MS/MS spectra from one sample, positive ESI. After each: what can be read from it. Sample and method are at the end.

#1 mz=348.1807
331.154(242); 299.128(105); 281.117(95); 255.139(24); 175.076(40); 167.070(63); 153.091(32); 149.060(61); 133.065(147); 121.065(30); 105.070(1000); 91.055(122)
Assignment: Ion C19H26NO5+, likely [M+NH4]+ of C19H22O5; structure open. Estimated probability 0.98. Eluted at 4.5 min.
Peak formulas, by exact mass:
  m/z 331.154 C19H23O5+ loss of NH3
  m/z 175.076 C11H11O2+
  m/z 167.070 C9H11O3+
  m/z 149.060 C9H9O2+
  m/z 133.065 C9H9O+
  m/z 105.070 C8H9+
  m/z 91.055 C7H7+

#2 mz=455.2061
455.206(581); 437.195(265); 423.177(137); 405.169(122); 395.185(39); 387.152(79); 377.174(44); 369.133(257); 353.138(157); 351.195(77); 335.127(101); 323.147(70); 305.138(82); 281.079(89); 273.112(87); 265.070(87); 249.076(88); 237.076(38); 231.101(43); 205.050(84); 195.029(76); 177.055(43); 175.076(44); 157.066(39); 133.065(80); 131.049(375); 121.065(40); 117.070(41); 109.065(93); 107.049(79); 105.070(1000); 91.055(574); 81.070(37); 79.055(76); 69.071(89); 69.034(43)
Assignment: The ion is C26H31O7+. Estimated probability 1.00. Eluted at 4.5 min.
Peak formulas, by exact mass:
  m/z 455.206 precursor
  m/z 305.138 C17H21O5+
  m/z 205.050 C11H9O4+
  m/z 195.029 C9H7O5+
  m/z 177.055 C10H9O3+
  m/z 175.076 C11H11O2+
  m/z 133.065 C9H9O+
  m/z 131.049 C9H7O+
  m/z 117.070 C9H9+
  m/z 109.065 C7H9O+
  m/z 107.049 C7H7O+
  m/z 105.070 C8H9+
  m/z 91.055 C7H7+
  m/z 79.055 C6H7+
  m/z 69.071 C5H9+
  m/z 69.034 C4H5O+

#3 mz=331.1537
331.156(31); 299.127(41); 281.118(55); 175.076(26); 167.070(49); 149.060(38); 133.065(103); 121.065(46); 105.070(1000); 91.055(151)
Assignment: The ion is C19H23O5+. Estimated probability 0.93. Co-elutes with scan 1, which gives this ion as a fragment: possibly formed in the source. Eluted at 4.5 min.
Peak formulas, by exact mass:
  m/z 331.156 precursor
  m/z 281.118 C18H17O3+ loss of CH6O2
  m/z 167.070 C9H11O3+
  m/z 133.065 C9H9O+
  m/z 121.065 C8H9O+
  m/z 105.070 C8H9+
  m/z 91.055 C7H7+

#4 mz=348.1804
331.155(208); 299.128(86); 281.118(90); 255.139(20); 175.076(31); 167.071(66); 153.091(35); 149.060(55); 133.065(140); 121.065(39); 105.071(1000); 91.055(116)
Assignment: Ion C19H26NO5+, likely [M+NH4]+ of C19H22O5; structure open. Estimated probability 0.98. Eluted at 4.5 min.
Peak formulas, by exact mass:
  m/z 331.155 C19H23O5+ loss of NH3
  m/z 299.128 C18H19O4+ loss of CH7NO
  m/z 281.118 C18H17O3+ loss of CH9NO2
  m/z 167.071 C9H11O3+
  m/z 149.060 C9H9O2+
  m/z 133.065 C9H9O+
  m/z 105.071 C8H9+
  m/z 91.055 C7H7+

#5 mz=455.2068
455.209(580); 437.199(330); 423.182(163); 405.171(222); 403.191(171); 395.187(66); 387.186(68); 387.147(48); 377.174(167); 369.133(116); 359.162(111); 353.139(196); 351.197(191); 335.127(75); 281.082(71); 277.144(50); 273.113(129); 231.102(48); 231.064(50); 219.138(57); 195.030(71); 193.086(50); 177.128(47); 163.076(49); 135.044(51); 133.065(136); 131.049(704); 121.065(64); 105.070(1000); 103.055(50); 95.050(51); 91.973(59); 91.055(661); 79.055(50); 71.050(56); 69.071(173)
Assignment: The ion is C26H31O7+. Estimated probability 1.00. Eluted at 4.5 min.
Peak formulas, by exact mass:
  m/z 455.209 precursor
  m/z 437.199 C26H29O6+ loss of H2O
  m/z 423.182 C25H27O6+ loss of CH4O
  m/z 405.171 C25H25O5+ loss of CH6O2
  m/z 395.187 C24H27O5+ loss of C2H4O2
  m/z 387.147 C21H23O7+ loss of C5H8
  m/z 353.139 C21H21O5+
  m/z 351.197 C23H27O3+
  m/z 281.082 C17H13O4+
  m/z 277.144 C16H21O4+
  m/z 273.113 C16H17O4+
  m/z 231.102 C14H15O3+
  m/z 219.138 C14H19O2+
  m/z 195.030 C9H7O5+
  m/z 193.086 C11H13O3+
  m/z 177.128 C12H17O+
  m/z 163.076 C10H11O2+
  m/z 135.044 C8H7O2+
  m/z 133.065 C9H9O+
  m/z 131.049 C9H7O+
  m/z 121.065 C8H9O+
  m/z 105.070 C8H9+
  m/z 103.055 C8H7+
  m/z 95.050 C6H7O+
  m/z 91.055 C7H7+
  m/z 79.055 C6H7+
  m/z 71.050 C4H7O+
  m/z 69.071 C5H9+

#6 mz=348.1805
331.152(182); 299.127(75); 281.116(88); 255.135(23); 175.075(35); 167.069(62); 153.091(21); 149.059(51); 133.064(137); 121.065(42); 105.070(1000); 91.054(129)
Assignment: The ion is C19H26NO5+. Another ion of the same compound would help confirm this. Estimated probability 0.91. Eluted at 4.5 min.
Peak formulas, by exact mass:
  m/z 121.065 C8H9O+
  m/z 105.070 C8H9+
  m/z 91.054 C7H7+

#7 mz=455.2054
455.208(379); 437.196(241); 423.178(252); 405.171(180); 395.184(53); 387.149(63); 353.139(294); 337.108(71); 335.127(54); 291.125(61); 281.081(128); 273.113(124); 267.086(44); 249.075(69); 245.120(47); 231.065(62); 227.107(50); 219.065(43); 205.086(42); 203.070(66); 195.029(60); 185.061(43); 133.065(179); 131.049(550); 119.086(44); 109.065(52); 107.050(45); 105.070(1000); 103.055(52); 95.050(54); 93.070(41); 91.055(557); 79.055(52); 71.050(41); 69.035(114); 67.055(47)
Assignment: The ion is C26H31O7+. Estimated probability 0.99. Eluted at 4.6 min.
Peak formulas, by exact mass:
  m/z 455.208 precursor
  m/z 437.196 C26H29O6+ loss of H2O
  m/z 405.171 C25H25O5+ loss of CH6O2
  m/z 353.139 C21H21O5+
  m/z 337.108 C20H17O5+
  m/z 291.125 C16H19O5+
  m/z 281.081 C17H13O4+
  m/z 273.113 C16H17O4+
  m/z 227.107 C15H15O2+
  m/z 205.086 C12H13O3+
  m/z 203.070 C12H11O3+
  m/z 195.029 C9H7O5+
  m/z 185.061 C12H9O2+
  m/z 133.065 C9H9O+
  m/z 131.049 C9H7O+
  m/z 119.086 C9H11+
  m/z 109.065 C7H9O+
  m/z 107.050 C7H7O+
  m/z 105.070 C8H9+
  m/z 103.055 C8H7+
  m/z 95.050 C6H7O+
  m/z 93.070 C7H9+
  m/z 91.055 C7H7+
  m/z 79.055 C6H7+
  m/z 71.050 C4H7O+
  m/z 69.035 C4H5O+
  m/z 67.055 C5H7+

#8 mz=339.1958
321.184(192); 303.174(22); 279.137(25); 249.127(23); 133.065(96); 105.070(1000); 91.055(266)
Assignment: The ion is C22H27O3+. Estimated probability 1.00. Eluted at 4.6 min.
Peak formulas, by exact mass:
  m/z 133.065 C9H9O+
  m/z 105.070 C8H9+
  m/z 91.055 C7H7+

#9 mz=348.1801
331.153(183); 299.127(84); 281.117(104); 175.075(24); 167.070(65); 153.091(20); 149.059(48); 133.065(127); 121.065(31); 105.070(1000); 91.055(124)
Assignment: Ion C19H26NO5+, likely [M+NH4]+ of C19H22O5; structure open. Estimated probability 0.98. Eluted at 4.6 min.
Peak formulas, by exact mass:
  m/z 167.070 C9H11O3+
  m/z 149.059 C9H9O2+
  m/z 133.065 C9H9O+
  m/z 105.070 C8H9+
  m/z 91.055 C7H7+

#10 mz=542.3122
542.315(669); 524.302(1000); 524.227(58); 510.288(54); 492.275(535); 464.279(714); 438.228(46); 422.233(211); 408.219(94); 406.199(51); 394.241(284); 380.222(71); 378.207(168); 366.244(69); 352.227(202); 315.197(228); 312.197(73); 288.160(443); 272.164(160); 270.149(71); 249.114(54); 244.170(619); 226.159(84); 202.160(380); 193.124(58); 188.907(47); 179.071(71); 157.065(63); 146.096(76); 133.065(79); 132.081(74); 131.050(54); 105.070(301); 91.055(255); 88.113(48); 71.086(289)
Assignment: The ion is C31H44NO7+. Estimated probability 0.93. Eluted at 4.6 min.
Peak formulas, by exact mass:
  m/z 542.315 precursor
  m/z 524.302 C31H42NO6+ loss of H2O
  m/z 510.288 C30H40NO6+ loss of CH4O
  m/z 492.275 C30H38NO5+ loss of CH6O2
  m/z 464.279 C26H40O7+•
  m/z 438.228 C26H32NO5+
  m/z 422.233 C26H32NO4+
  m/z 408.219 C25H30NO4+
  m/z 394.241 C25H32NO3+
  m/z 378.207 C24H28NO3+
  m/z 366.244 C24H32NO2+
  m/z 352.227 C23H30NO2+
  m/z 315.197 C20H27O3+
  m/z 312.197 C20H26NO2+
  m/z 288.160 C17H22NO3+
  m/z 270.149 C17H20NO2+
  m/z 249.114 C14H17O4+
  m/z 244.170 C16H22NO+
  m/z 226.159 C16H20N+
  m/z 202.160 C14H20N+
  m/z 193.124 C12H17O2+
  m/z 179.071 C10H11O3+
  m/z 157.065 C11H9O+
  m/z 146.096 C10H12N+
  m/z 133.065 C9H9O+
  m/z 132.081 C9H10N+
  m/z 131.050 C9H7O+
  m/z 105.070 C8H9+
  m/z 91.055 C7H7+
  m/z 88.113 C5H14N+
  m/z 71.086 C5H11+

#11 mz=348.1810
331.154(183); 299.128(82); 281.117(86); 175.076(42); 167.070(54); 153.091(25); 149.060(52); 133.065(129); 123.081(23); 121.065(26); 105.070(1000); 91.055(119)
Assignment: Ion C19H26NO5+, likely [M+NH4]+ of C19H22O5; structure open. Estimated probability 0.98. Eluted at 4.6 min.
Peak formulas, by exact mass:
  m/z 175.076 C11H11O2+
  m/z 167.070 C9H11O3+
  m/z 149.060 C9H9O2+
  m/z 133.065 C9H9O+
  m/z 105.070 C8H9+
  m/z 91.055 C7H7+

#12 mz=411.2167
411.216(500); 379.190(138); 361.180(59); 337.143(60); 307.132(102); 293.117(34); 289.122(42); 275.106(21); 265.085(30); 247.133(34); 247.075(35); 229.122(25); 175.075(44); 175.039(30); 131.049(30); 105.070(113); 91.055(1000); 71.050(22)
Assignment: The ion is C25H31O5+. Estimated probability 0.93. Eluted at 4.6 min.
Peak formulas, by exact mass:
  m/z 411.216 precursor
  m/z 361.180 C24H25O3+ loss of CH6O2
  m/z 175.075 C11H11O2+
  m/z 105.070 C8H9+
  m/z 91.055 C7H7+

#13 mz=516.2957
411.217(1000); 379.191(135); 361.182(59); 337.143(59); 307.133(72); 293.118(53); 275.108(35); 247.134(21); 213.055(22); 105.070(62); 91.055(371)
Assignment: Ion C29H42NO7+, likely [M+NH4]+ of C29H38O7; structure open. Estimated probability 0.97. Eluted at 4.6 min.
Peak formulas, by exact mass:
  m/z 411.217 C25H31O5+
  m/z 105.070 C8H9+
  m/z 91.055 C7H7+

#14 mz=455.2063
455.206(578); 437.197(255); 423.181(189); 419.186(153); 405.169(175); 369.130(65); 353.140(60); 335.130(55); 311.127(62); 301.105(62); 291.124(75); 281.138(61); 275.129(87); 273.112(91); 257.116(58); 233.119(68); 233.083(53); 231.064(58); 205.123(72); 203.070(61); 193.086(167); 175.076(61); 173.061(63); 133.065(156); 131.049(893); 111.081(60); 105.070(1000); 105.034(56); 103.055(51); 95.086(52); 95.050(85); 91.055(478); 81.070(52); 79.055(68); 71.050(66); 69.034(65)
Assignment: The ion is C26H31O7+. Estimated probability 0.99. Eluted at 4.6 min.
Peak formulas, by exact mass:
  m/z 455.206 precursor
  m/z 437.197 C26H29O6+ loss of H2O
  m/z 423.181 C25H27O6+ loss of CH4O
  m/z 419.186 C26H27O5+ loss of 2 H2O
  m/z 353.140 C21H21O5+
  m/z 335.130 C21H19O4+
  m/z 291.124 C16H19O5+
  m/z 281.138 C15H21O5+
  m/z 275.129 C16H19O4+
  m/z 233.119 C14H17O3+
  m/z 205.123 C13H17O2+
  m/z 193.086 C11H13O3+
  m/z 175.076 C11H11O2+
  m/z 173.061 C11H9O2+
  m/z 133.065 C9H9O+
  m/z 131.049 C9H7O+
  m/z 111.081 C7H11O+
  m/z 105.070 C8H9+
  m/z 105.034 C7H5O+
  m/z 103.055 C8H7+
  m/z 95.086 C7H11+
  m/z 95.050 C6H7O+
  m/z 91.055 C7H7+
  m/z 81.070 C6H9+
  m/z 79.055 C6H7+
  m/z 71.050 C4H7O+
  m/z 69.034 C4H5O+

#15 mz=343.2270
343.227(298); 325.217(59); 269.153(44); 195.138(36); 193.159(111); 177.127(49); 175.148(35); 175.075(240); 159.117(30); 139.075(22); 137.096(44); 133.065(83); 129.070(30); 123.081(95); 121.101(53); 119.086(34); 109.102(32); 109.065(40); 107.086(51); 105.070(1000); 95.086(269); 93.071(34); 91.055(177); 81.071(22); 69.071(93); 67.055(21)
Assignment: The ion is C22H31O3+. Estimated probability 1.00. Eluted at 4.6 min.
Peak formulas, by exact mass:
  m/z 343.227 precursor
  m/z 325.217 C22H29O2+ loss of H2O
  m/z 193.159 C13H21O+
  m/z 175.075 C11H11O2+
  m/z 137.096 C9H13O+
  m/z 133.065 C9H9O+
  m/z 123.081 C8H11O+
  m/z 121.101 C9H13+
  m/z 109.065 C7H9O+
  m/z 107.086 C8H11+
  m/z 105.070 C8H9+
  m/z 95.086 C7H11+
  m/z 91.055 C7H7+
  m/z 69.071 C5H9+

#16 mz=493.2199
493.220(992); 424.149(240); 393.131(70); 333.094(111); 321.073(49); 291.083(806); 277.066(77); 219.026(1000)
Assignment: Unknown. Eluted at 4.7 min.

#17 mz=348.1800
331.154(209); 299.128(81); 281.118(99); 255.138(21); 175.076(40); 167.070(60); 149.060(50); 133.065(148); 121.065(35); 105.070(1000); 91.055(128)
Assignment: Ion C19H26NO5+, likely [M+NH4]+ of C19H22O5; structure open. Estimated probability 0.98. Eluted at 4.7 min.
Peak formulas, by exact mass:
  m/z 331.154 C19H23O5+ loss of NH3
  m/z 299.128 C18H19O4+ loss of CH7NO
  m/z 281.118 C18H17O3+ loss of CH9NO2
  m/z 175.076 C11H11O2+
  m/z 167.070 C9H11O3+
  m/z 149.060 C9H9O2+
  m/z 133.065 C9H9O+
  m/z 105.070 C8H9+
  m/z 91.055 C7H7+

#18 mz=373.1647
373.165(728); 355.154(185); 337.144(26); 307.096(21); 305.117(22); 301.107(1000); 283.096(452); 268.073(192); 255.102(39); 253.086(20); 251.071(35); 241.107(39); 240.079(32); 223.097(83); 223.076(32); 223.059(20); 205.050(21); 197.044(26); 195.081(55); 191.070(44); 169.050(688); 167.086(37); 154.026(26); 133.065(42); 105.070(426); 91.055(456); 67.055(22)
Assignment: The ion is C21H25O6+. Estimated probability 1.00. Eluted at 4.7 min.
Peak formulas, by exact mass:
  m/z 373.165 precursor
  m/z 355.154 C21H23O5+ loss of H2O
  m/z 301.107 C17H17O5+ loss of C4H8O
  m/z 283.096 C17H15O4+ loss of C4H10O2
  m/z 268.073 C16H12O4+•
  m/z 223.097 C12H15O4+
  m/z 195.081 C14H11O+
  m/z 191.070 C11H11O3+
  m/z 169.050 C8H9O4+
  m/z 133.065 C9H9O+
  m/z 105.070 C8H9+
  m/z 91.055 C7H7+

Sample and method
Organism: Secamone ligustrifolia
Instrument: Q Exactive
Method: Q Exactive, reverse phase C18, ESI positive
Material: leaves
Extract: ethyl acetate (100%)
Data set: sdiv ecometabolomics toydataset
